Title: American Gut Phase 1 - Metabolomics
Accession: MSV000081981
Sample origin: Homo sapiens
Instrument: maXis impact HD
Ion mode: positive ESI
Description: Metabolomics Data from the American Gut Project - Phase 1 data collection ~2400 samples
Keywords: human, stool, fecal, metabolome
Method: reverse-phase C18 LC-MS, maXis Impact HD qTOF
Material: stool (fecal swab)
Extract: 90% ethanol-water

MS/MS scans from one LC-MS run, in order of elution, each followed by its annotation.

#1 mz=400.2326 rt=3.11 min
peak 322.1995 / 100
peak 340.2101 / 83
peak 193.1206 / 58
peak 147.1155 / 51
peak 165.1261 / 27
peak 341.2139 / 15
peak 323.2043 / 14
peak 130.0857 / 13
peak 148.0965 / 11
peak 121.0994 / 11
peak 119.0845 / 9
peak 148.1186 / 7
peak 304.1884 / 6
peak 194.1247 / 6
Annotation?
Tentative composition C20H34NO7+.
Annotated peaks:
  m/z 119.0845 C9H11+
  m/z 121.0994 C9H13+
  m/z 130.0857 C6H12NO2+
  m/z 147.1155 C11H15+
  m/z 165.1261 C11H17O+
  m/z 193.1206 C12H17O2+
  m/z 304.1884 C18H26NO3+ (C2H8O4 lost)
  m/z 322.1995 C18H28NO4+ (C2H6O3 lost)
  m/z 340.2101 C18H30NO5+ (C2H4O2 lost)

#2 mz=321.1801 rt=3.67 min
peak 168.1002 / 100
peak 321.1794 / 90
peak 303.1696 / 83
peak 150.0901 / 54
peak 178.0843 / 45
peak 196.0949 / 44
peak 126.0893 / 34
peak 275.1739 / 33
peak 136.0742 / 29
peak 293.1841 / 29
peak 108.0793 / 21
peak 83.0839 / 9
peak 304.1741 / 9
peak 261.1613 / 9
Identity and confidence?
Ion C17H25N2O4+, likely [M+H]+ of C17H24N2O4; structure open.
Annotated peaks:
  m/z 83.0839 C6H11+
  m/z 108.0793 C7H10N+
  m/z 126.0893 C7H12NO+
  m/z 136.0742 C8H10NO+
  m/z 150.0901 C9H12NO+
  m/z 168.1002 C9H14NO2+
  m/z 178.0843 C10H12NO2+
  m/z 196.0949 C10H14NO3+
  m/z 275.1739 C16H23N2O2+ (CH2O2 lost)
  m/z 293.1841 C16H25N2O3+ (CO lost)
  m/z 321.1794 C17H25N2O4+ precursor

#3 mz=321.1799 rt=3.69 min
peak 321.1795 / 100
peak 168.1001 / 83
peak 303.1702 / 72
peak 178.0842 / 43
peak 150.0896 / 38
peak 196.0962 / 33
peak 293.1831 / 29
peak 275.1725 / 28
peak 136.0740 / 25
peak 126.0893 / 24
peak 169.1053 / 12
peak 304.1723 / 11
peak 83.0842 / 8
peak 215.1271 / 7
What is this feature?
Ion C17H25N2O4+, likely [M+H]+ of C17H24N2O4; structure open.
Annotated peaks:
  m/z 83.0842 C6H11+
  m/z 126.0893 C7H12NO+
  m/z 136.0740 C8H10NO+
  m/z 150.0896 C9H12NO+
  m/z 168.1001 C9H14NO2+
  m/z 178.0842 C10H12NO2+
  m/z 196.0962 C10H14NO3+
  m/z 215.1271 C11H19O4+
  m/z 275.1725 C16H23N2O2+ (CH2O2 lost)
  m/z 293.1831 C16H25N2O3+ (CO lost)
  m/z 321.1795 C17H25N2O4+ precursor
